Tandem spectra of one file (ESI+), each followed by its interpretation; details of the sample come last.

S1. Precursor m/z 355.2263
79.0548:57 C6H7+
81.0704:45 C6H9+
91.0547:83 C7H7+
93.0703:86 C7H9+
95.0859:41 C7H11+
105.0702:89 C8H9+
107.0858:41 C8H11+
109.0650:28 C7H9O+
117.0700:57 C9H9+
119.0856:59 C9H11+
129.0699:59 C10H9+
131.0855:76 C10H11+
133.0648:50 C9H9O+
133.1012:100 C10H13+
135.0804:49 C9H11O+
143.0854:47 C11H11+
145.0647:31 C10H9O+
145.1010:42 C11H13+
147.0803:28 C10H11O+
147.1167:67 C11H15+
155.0854:34 C12H11+
157.1010:61 C12H13+
159.0804:33 C11H11O+
159.1167:34 C12H15+
161.0959:41 C11H13O+
169.1010:38 C13H13+
171.0803:31 C12H11O+
171.1165:27 C13H15+
173.0960:37 C12H13O+
175.1116:94 C12H15O+
181.1010:28 C14H13+
185.0961:27 C13H13O+
201.1273:29 C14H17O+
213.1272:37 C15H17O+
323.1991:62
355.2268:39 precursor
ID: Ion formula C23H31O3+; adduct and structure open. Estimated probability 1.00. tR 10.7 min.

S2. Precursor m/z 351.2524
79.0548:6 C6H7+
81.0705:13 C6H9+
85.0653:4 C5H9O+
91.0547:6 C7H7+
93.0703:14 C7H9+
95.0860:9 C7H11+
105.0702:8 C8H9+
107.0859:12 C8H11+
109.0651:5 C7H9O+
109.1015:6 C8H13+
119.0856:8 C9H11+
121.1013:22 C9H13+
123.0806:5 C8H11O+
123.1170:5 C9H15+
131.0856:4
133.1012:8 C10H13+
135.0806:3
135.1168:6 C10H15+
137.0961:4 C9H13O+
145.1012:5 C11H13+
147.1167:8 C11H15+
149.0961:33 C10H13O+
151.1116:11 C10H15O+
153.1273:10 C10H17O+
159.1168:3
163.1117:15 C11H15O+
165.0909:7 C10H13O2+
165.1273:4 C11H17O+
177.1274:3
181.1222:19 C11H17O2+
249.1851:4 C16H25O2+
263.2002:3
301.2153:6
319.2265:100 C20H31O3+ loss of CH4O
333.2393:5
351.2520:28 precursor
ID: C21H35O4+; most likely C21H34O4 as [M+H]+. No structure assigned. Estimated probability 0.75. tR 10.7 min.

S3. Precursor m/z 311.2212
79.0548:8 C6H7+
81.0704:24 C6H9+
83.0497:27 C5H7O+
83.0860:9 C6H11+
91.0547:8 C7H7+
93.0704:18 C7H9+
95.0859:33 C7H11+
97.0652:7 C6H9O+
105.0703:8 C8H9+
107.0858:16 C8H11+
109.0651:16 C7H9O+
109.1015:18 C8H13+
111.0807:10 C7H11O+
119.0857:9 C9H11+
121.1013:18 C9H13+
123.0806:6 C8H11O+
123.1170:12 C9H15+
131.0856:9 C10H11+
133.1012:11 C10H13+
135.1168:14 C10H15+
139.0753:42 C8H11O2+
145.1011:10 C11H13+
149.0959:7 C10H13O+
149.1324:8 C11H17+
159.1165:8 C12H15+
173.1322:6
177.1637:9 C13H21+
187.1480:7
209.1167:24 C12H17O3+
223.2054:58 C15H27O+ loss of C3H4O3
233.1899:10 C16H25O+ loss of C2H6O3
237.1110:20
251.2004:45 C16H27O2+ loss of C2H4O2
261.1852:13 C17H25O2+ loss of CH6O2
279.1957:100 C17H27O3+ loss of CH4O
297.2057:24 C17H29O4+ loss of CH2
ID: Ion formula C18H31O4+; adduct and structure open. Estimated probability 0.99. tR 10.7 min.

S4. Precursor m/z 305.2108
79.0548:44 C6H7+
81.0705:75 C6H9+
83.0497:47 C5H7O+
91.0547:48 C7H7+
93.0703:57 C7H9+
95.0860:49 C7H11+
97.0653:26 C6H9O+
105.0702:55 C8H9+
107.0858:36 C8H11+
109.0651:37 C7H9O+
109.1015:29 C8H13+
111.0444:55 C6H7O2+
117.0701:61 C9H9+
119.0857:59 C9H11+
121.0649:30 C8H9O+
121.1014:32 C9H13+
129.0549:45 C6H9O3+
129.0698:43 C10H9+
131.0856:54 C10H11+
133.1012:44 C10H13+
135.0804:31 C9H11O+
143.0712:33 C7H11O3+
143.0864:48 C11H11+
145.1012:52 C11H13+
147.1167:36 C11H15+
149.0961:37 C10H13O+
157.1012:49 C12H13+
159.1169:35 C12H15+
163.1117:25 C11H15O+
171.1168:43 C13H15+
175.1119:27 C12H15O+
213.1637:31 C16H21+ loss of C3H8O3
227.1790:40 C17H23+ loss of C2H6O3
255.1740:33 C18H23O+ loss of CH6O2
273.1848:100 C18H25O2+ loss of CH4O
305.2131:94 precursor
ID: Ion formula C19H29O3+; adduct and structure open. Estimated probability 1.00. tR 10.8 min.
Candidates for C19H28O3 [M+H]+, with the chance of each: CCC=CC=C1C(=O)C=CC1CCCCCCCC(=O)OC: 0.12 | not listed: 0.88

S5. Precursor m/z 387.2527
79.0548:71 C6H7+
81.0705:80 C6H9+
91.0547:85 C7H7+
93.0704:80 C7H9+
95.0496:30 C6H7O+
95.0860:54 C7H11+
105.0702:80 C8H9+
107.0495:53 C7H7O+
107.0859:53 C8H11+
109.0651:63 C7H9O+
111.0444:63 C6H7O2+
115.0392:100 C5H7O3+
117.0700:55 C9H9+
119.0857:68 C9H11+
121.0650:34 C8H9O+
121.1013:36 C9H13+
123.0806:41 C8H11O+
129.0699:52 C10H9+
131.0857:69 C10H11+
133.0648:35 C9H9O+
133.1012:51 C10H13+
135.0804:37 C9H11O+
141.0698:29 C11H9+
143.0856:45 C11H11+
145.1012:48 C11H13+
147.0804:35 C10H11O+
147.1170:29 C11H15+
149.0961:41 C10H13O+
155.0856:39 C12H11+
157.1010:39 C12H13+
161.0960:32 C11H13O+
169.1010:33 C13H13+
173.0961:31 C12H13O+
183.1168:28 C14H15+
355.2296:36
387.2540:76 precursor
ID: Ion formula C24H35O4+; adduct and structure open. Estimated probability 1.00. tR 10.8 min.

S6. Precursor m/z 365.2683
79.0548:7 C6H7+
81.0705:12 C6H9+
91.0547:8 C7H7+
93.0703:10 C7H9+
95.0860:8 C7H11+
105.0702:9 C8H9+
107.0858:10 C8H11+
109.0650:5 C7H9O+
109.1015:5 C8H13+
117.0701:5 C9H9+
119.0857:8 C9H11+
121.0650:7 C8H9O+
121.1013:8 C9H13+
123.0805:4
131.0856:8 C10H11+
133.1012:11 C10H13+
135.0804:12 C9H11O+
135.1169:6 C10H15+
143.0854:6 C11H11+
145.1011:7 C11H13+
147.1167:6 C11H15+
149.0961:13 C10H13O+
151.1117:6 C10H15O+
157.1011:6 C12H13+
159.1167:5 C12H15+
161.0960:13 C11H13O+
163.1117:14 C11H15O+
171.1167:6 C13H15+
173.1325:4 C13H17+
175.1116:8 C12H15O+
177.1274:4 C12H17O+
189.1273:5 C13H17O+
273.2210:20 C19H29O+ loss of C3H8O3
301.2160:100 C20H29O2+ loss of C2H8O2
333.2419:31 C21H33O3+ loss of CH4O
365.2690:8 precursor
ID: C22H37O4+; most likely C22H36O4 as [M+H]+. No structure assigned. Estimated probability 0.83. tR 10.8 min.

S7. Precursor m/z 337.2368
79.0548:18 C6H7+
81.0705:34 C6H9+
91.0547:18 C7H7+
93.0704:37 C7H9+
95.0497:14 C6H7O+
95.0860:32 C7H11+
105.0702:25 C8H9+
107.0859:23 C8H11+
109.0651:25 C7H9O+
109.1015:16 C8H13+
111.0808:17 C7H11O+
117.0701:14 C9H9+
119.0857:24 C9H11+
121.0650:18 C8H9O+
121.1014:24 C9H13+
123.0806:16 C8H11O+
123.1170:12 C9H15+
131.0856:21 C10H11+
133.1012:16 C10H13+
135.0805:15 C9H11O+
135.1168:12 C10H15+
143.0855:16 C11H11+
145.1011:16 C11H13+
147.1168:13 C11H15+
149.0961:25 C10H13O+
155.0855:19 C12H11+
157.1016:13 C12H13+
165.0910:12 C10H13O2+
169.1009:18 C13H13+
171.1173:13 C13H15+
175.1119:12 C12H15O+
245.1898:12 C17H25O+ loss of C3H8O3
263.2010:32 C17H27O2+ loss of C3H6O2
305.2114:65 C19H29O3+ loss of CH4O
319.2272:41 C20H31O3+ loss of H2O
337.2381:100 precursor
ID: Ion formula C20H33O4+; adduct and structure open. Estimated probability 0.99. tR 10.8 min.

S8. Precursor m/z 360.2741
79.0547:2
81.0705:7 C6H9+
83.0497:8 C5H7O+
83.0860:3
91.0547:3
93.0704:5 C7H9+
95.0860:10 C7H11+
105.0698:3
107.0858:4
109.0651:8 C7H9O+
109.1016:6 C8H13+
111.0807:3
119.0856:5 C9H11+
121.1015:4 C9H13+
123.0807:2
123.1170:5 C9H15+
133.1013:4 C10H13+
135.0802:2
135.1169:4 C10H15+
139.0753:19 C8H11O2+
145.1014:2
147.1170:2
149.1324:5 C11H17+
153.0908:2
159.1168:3
177.1638:3
187.1479:3
215.1798:3
223.2055:24 C15H27O+
233.1898:7 C16H25O+
243.1737:2
251.2004:29 C16H27O2+
261.1849:12 C17H25O2+ loss of C2H13NO3
279.1953:100 C17H27O3+ loss of C2H11NO2
297.2059:66 C17H29O4+ loss of C2H9NO
311.2216:11 C18H31O4+ loss of CH7NO
ID: C19H38NO5+; most likely C19H34O5 as [M+NH4]+. No structure assigned. Estimated probability 0.94. tR 10.8 min.

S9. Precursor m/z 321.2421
79.0548:5 C6H7+
81.0705:7 C6H9+
91.0546:3
93.0703:6 C7H9+
95.0860:8 C7H11+
105.0702:5 C8H9+
107.0858:8 C8H11+
109.0650:6 C7H9O+
109.1014:6 C8H13+
119.0856:6 C9H11+
121.1013:7 C9H13+
123.0806:4 C8H11O+
123.1170:3
125.0962:4
133.1012:6 C10H13+
135.0805:5 C9H11O+
135.1169:5 C10H15+
137.0960:4
145.1012:4
147.1167:5 C11H15+
149.0961:5 C10H13O+
149.1323:3
151.1117:100 C10H15O+
159.1167:3
161.1324:3
163.0753:6 C10H11O2+
163.1118:5 C11H15O+
165.1273:7 C11H17O+
177.1273:3
191.1068:3
233.1536:9 C15H21O2+ loss of C5H12O
261.2208:11 C18H29O+ loss of C2H4O2
289.1798:7
289.2153:37
303.2310:8
321.2421:82 precursor
ID: Ion formula C20H33O3+; adduct and structure open. Estimated probability 1.00. tR 10.8 min.
Candidates for C20H32O3 [M+H]+, with the chance of each: 11-(3,4-dimethyl-5-propylfuran-2-yl)undec-10-enoic acid, CCCc1oc(C=CCCCCCCCCC(=O)O)c(C)c1C: 0.14 | not listed: 0.86

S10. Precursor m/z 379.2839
79.0548:7 C6H7+
81.0705:16 C6H9+
85.0653:7 C5H9O+
91.0547:7 C7H7+
93.0704:14 C7H9+
95.0860:14 C7H11+
97.0652:5 C6H9O+
101.0965:5 C6H13O+
105.0702:8 C8H9+
107.0859:17 C8H11+
109.0650:6 C7H9O+
109.1015:6 C8H13+
119.0857:9 C9H11+
121.1013:10 C9H13+
123.0806:7 C8H11O+
133.1012:9 C10H13+
135.0805:16 C9H11O+
135.1169:7 C10H15+
147.1168:9 C11H15+
149.0961:7 C10H13O+
149.1324:6 C11H17+
151.1118:7 C10H15O+
161.1325:8 C12H17+
165.0910:8 C10H13O2+
165.1273:7 C11H17O+
177.1274:19 C12H17O+
179.1430:8 C12H19O+
181.1585:5 C12H21O+
191.1429:6 C13H19O+
197.1533:4 C12H21O2+
209.1532:10 C13H21O2+
291.1956:4 C18H27O3+ loss of C5H12O
319.2627:5 C21H35O2+ loss of C2H4O2
329.2472:8 C22H33O2+ loss of CH6O2
347.2579:100 C22H35O3+ loss of CH4O
379.2835:15 precursor
ID: Ion formula C23H39O4+; adduct and structure open. Estimated probability 0.99. tR 10.8 min.

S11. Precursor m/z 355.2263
79.0548:45 C6H7+
81.0704:35 C6H9+
91.0546:73 C7H7+
93.0703:64 C7H9+
95.0860:25 C7H11+
105.0702:78 C8H9+
107.0859:36 C8H11+
109.0651:22 C7H9O+
117.0701:46 C9H9+
119.0857:58 C9H11+
121.0649:18 C8H9O+
129.0699:51 C10H9+
131.0856:63 C10H11+
133.0648:32 C9H9O+
133.1012:100 C10H13+
135.0804:36 C9H11O+
143.0855:37 C11H11+
145.0647:20
145.1011:36 C11H13+
147.0804:27 C10H11O+
147.1167:73 C11H15+
155.0855:24 C12H11+
157.1011:50 C12H13+
159.0804:22 C11H11O+
161.0960:34 C11H13O+
169.1011:24 C13H13+
171.0803:19
171.1168:19 C13H15+
173.0960:30 C12H13O+
175.1116:98 C12H15O+
181.1010:19 C14H13+
183.1167:18 C14H15+
207.1377:21 C13H19O2+
213.1272:25 C15H17O+
323.1993:47
355.2251:33 precursor
ID: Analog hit: Gestodene | C#CC1(O)C=CC2C3CCC4=CC(=O)CCC4C3CCC21CC | [M+H]+ | delta +44.0262 | +C2H4O. Ion C23H31O3+, neutral C23H30O3. The link is tentative. tR 10.8 min.

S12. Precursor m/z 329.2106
79.0548:40 C6H7+
81.0705:63 C6H9+
91.0547:55 C7H7+
93.0704:59 C7H9+
95.0860:52 C7H11+
101.0601:63 C5H9O2+
105.0702:67 C8H9+
107.0859:53 C8H11+
109.0651:31 C7H9O+
117.0701:38 C9H9+
119.0858:47 C9H11+
121.1015:38 C9H13+
129.0551:33 C6H9O3+
129.0699:42 C10H9+
131.0857:53 C10H11+
133.1013:41 C10H13+
135.0808:27 C9H11O+
143.0856:46 C11H11+
145.1012:42 C11H13+
147.0805:30 C10H11O+
149.0962:48 C10H13O+
157.1010:39 C12H13+
159.0805:27 C11H11O+
159.1169:28 C12H15+
161.0962:31 C11H13O+
169.1012:30 C13H13+
171.1167:32 C13H15+
173.0964:30 C12H13O+
181.1015:27 C14H13+
185.1326:30 C14H17+
195.1168:30 C15H15+
213.1275:43 C15H17O+
237.1640:27 C18H21+ loss of C3H8O3
279.1743:34 C20H23O+ loss of CH6O2
297.1845:89 C20H25O2+ loss of CH4O
329.2109:100 precursor
ID: Ion formula C21H29O3+; adduct and structure open. Estimated probability 1.00. tR 10.8 min.

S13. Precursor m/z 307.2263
79.0549:15 C6H7+
81.0705:33 C6H9+
83.0861:9 C6H11+
91.0547:17 C7H7+
93.0704:23 C7H9+
95.0497:11 C6H7O+
95.0860:30 C7H11+
97.0653:12 C6H9O+
105.0702:19 C8H9+
107.0859:23 C8H11+
109.0651:54 C7H9O+
109.1016:16 C8H13+
117.0701:10 C9H9+
119.0857:24 C9H11+
121.1014:20 C9H13+
123.0807:14 C8H11O+
131.0856:20 C10H11+
133.1012:21 C10H13+
135.0802:10 C9H11O+
135.1170:12 C10H15+
137.0962:10 C9H13O+
145.1011:18 C11H13+
147.1168:17 C11H15+
149.0960:17 C10H13O+
151.1116:11 C10H15O+
159.1168:16 C12H15+
163.1117:16 C11H15O+
165.1274:26 C11H17O+
173.1323:20 C13H17+
229.1947:10 C17H25+ loss of C2H6O3
247.2051:16 C17H27O+ loss of C2H4O2
251.1639:23 C15H23O3+ loss of C4H8
257.1893:11 C18H25O+ loss of CH6O2
275.2004:67 C18H27O2+ loss of CH4O
289.2173:18 C19H29O2+ loss of H2O
307.2276:100 precursor
ID: Ion formula C19H31O3+; adduct and structure open. Estimated probability 1.00. tR 10.8 min.

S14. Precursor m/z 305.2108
79.0549:35 C6H7+
81.0705:71 C6H9+
91.0547:36 C7H7+
93.0704:46 C7H9+
95.0497:26 C6H7O+
95.0860:44 C7H11+
97.0652:29 C6H9O+
105.0702:41 C8H9+
107.0496:23 C7H7O+
107.0859:44 C8H11+
109.0650:37 C7H9O+
109.1015:29 C8H13+
111.0446:32 C6H7O2+
117.0700:33 C9H9+
119.0858:46 C9H11+
121.1014:37 C9H13+
123.0808:27 C8H11O+
129.0699:26 C10H9+
131.0856:43 C10H11+
133.1011:40 C10H13+
135.0807:34 C9H11O+
137.0597:100 C8H9O2+
143.0856:31 C11H11+
145.1013:38 C11H13+
147.1166:44 C11H15+
149.0961:36 C10H13O+
157.1013:37 C12H13+
159.1168:24 C12H15+
161.0961:25 C11H13O+
171.1169:36 C13H15+
175.1114:27 C12H15O+
221.1535:84 C14H21O2+ loss of C5H8O
227.1793:29 C17H23+ loss of C2H6O3
255.1740:31 C18H23O+ loss of CH6O2
273.1846:58 C18H25O2+ loss of CH4O
305.2111:82 precursor
ID: Ion formula C19H29O3+; adduct and structure open. Estimated probability 1.00. tR 10.9 min.

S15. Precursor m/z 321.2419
79.0548:5 C6H7+
81.0696:6 C6H9+
91.0548:3
93.0704:6 C7H9+
95.0860:7 C7H11+
105.0702:8 C8H9+
107.0858:9 C8H11+
109.0651:3
109.1015:3
119.0857:8 C9H11+
121.0650:7 C8H9O+
121.1012:4 C9H13+
131.0856:4
133.1013:6 C10H13+
135.0806:7 C9H11O+
135.1168:3
145.1012:4 C11H13+
147.1169:5 C11H15+
149.0961:3
149.1324:3
151.1118:9 C10H15O+
159.1168:3
161.1324:7 C12H17+
163.1116:10 C11H15O+
165.1273:4 C11H17O+
173.1326:3
175.1480:3
177.1273:21 C12H17O+
187.1479:3
191.1432:3
243.2107:4
253.1947:3
261.2211:23 C18H29O+ loss of C2H4O2
271.2052:5 C19H27O+ loss of CH6O2
289.2159:100 C19H29O2+ loss of CH4O
321.2422:17 precursor
ID: Ion formula C20H33O3+; adduct and structure open. Estimated probability 1.00. tR 10.9 min.

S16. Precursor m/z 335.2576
79.0548:6 C6H7+
81.0705:7 C6H9+
89.0425:15
91.0546:5 C7H7+
93.0704:6 C7H9+
95.0860:7 C7H11+
105.0703:6 C8H9+
107.0858:10 C8H11+
109.1015:6 C8H13+
117.0699:3
119.0857:10 C9H11+
121.1014:7 C9H13+
123.0805:4
131.0856:4 C10H11+
133.1013:7 C10H13+
135.0807:4 C9H11O+
135.1169:6 C10H15+
137.0961:3
145.1013:5 C11H13+
147.1167:7 C11H15+
149.0960:6 C10H13O+
149.1327:3
151.1117:11 C10H15O+
159.1167:4 C12H15+
161.1323:4 C12H17+
163.1117:9 C11H15O+
173.1325:4 C13H17+
175.1480:4 C13H19+
177.1273:4
179.1430:3
191.1430:6 C13H19O+
257.2263:3
275.2368:24 C19H31O+ loss of C2H4O2
285.2207:4
303.2316:100 C20H31O2+ loss of CH4O
335.2577:27 precursor
ID: Ion formula C21H35O3+; adduct and structure open. Estimated probability 1.00. tR 10.9 min.

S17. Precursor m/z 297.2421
79.0549:17 C6H7+
81.0704:54 C6H9+
83.0861:7 C6H11+
91.0544:10 C7H7+
93.0703:29 C7H9+
95.0859:56 C7H11+
97.0652:9 C6H9O+
97.1015:22 C7H13+
105.0701:11 C8H9+
107.0858:22 C8H11+
109.1015:37 C8H13+
119.0856:12 C9H11+
121.1013:36 C9H13+
123.1169:26 C9H15+
125.0962:93 C8H13O+
131.0857:10 C10H11+
133.1014:12 C10H13+
135.0805:10 C9H11O+
135.1168:15 C10H15+
137.1323:20 C10H17+
145.1013:11 C11H13+
147.1171:7 C11H15+
149.0959:20 C10H13O+
149.1325:7 C11H17+
151.1480:8 C11H19+
163.1117:7 C11H15O+
163.1484:7 C12H19+
167.1068:8 C10H15O2+
181.1223:9 C11H17O2+
195.1384:9 C12H19O2+
195.1740:12 C13H23O+
209.1534:7 C13H21O2+ loss of C5H12O
229.1951:7 C17H25+ loss of CH8O3
237.2213:9 C16H29O+ loss of C2H4O2
247.2053:9 C17H27O+ loss of CH6O2
265.2160:100 C17H29O2+ loss of CH4O
ID: Ion formula C18H33O3+; adduct and structure open. Estimated probability 1.00. tR 10.9 min.

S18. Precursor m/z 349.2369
79.0548:3
81.0704:3
93.0703:5 C7H9+
95.0860:3
97.0652:4
107.0858:6 C8H11+
109.0651:4
109.1014:2
121.1013:3
135.1168:18 C10H15+
137.0960:3
145.1010:3
149.0597:2
149.0960:6 C10H13O+
153.1272:11 C10H17O+
163.0752:31 C10H11O2+
163.1115:5 C11H15O+
165.0909:4 C10H13O2+
175.1116:8 C12H15O+
191.1064:3
231.1588:16 C12H23O4+
261.1847:100 C17H25O2+ loss of C4H8O2
289.2159:5 C19H29O2+ loss of C2H4O2
293.2108:2
317.2107:37 C20H29O3+ loss of CH4O
349.2371:8 precursor
ID: C21H33O4+; most likely C21H32O4 as [M+H]+. No structure assigned. Estimated probability 0.90. tR 10.9 min.

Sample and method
Source given for the study: environmental samples
Instrument: Q Exactive
Study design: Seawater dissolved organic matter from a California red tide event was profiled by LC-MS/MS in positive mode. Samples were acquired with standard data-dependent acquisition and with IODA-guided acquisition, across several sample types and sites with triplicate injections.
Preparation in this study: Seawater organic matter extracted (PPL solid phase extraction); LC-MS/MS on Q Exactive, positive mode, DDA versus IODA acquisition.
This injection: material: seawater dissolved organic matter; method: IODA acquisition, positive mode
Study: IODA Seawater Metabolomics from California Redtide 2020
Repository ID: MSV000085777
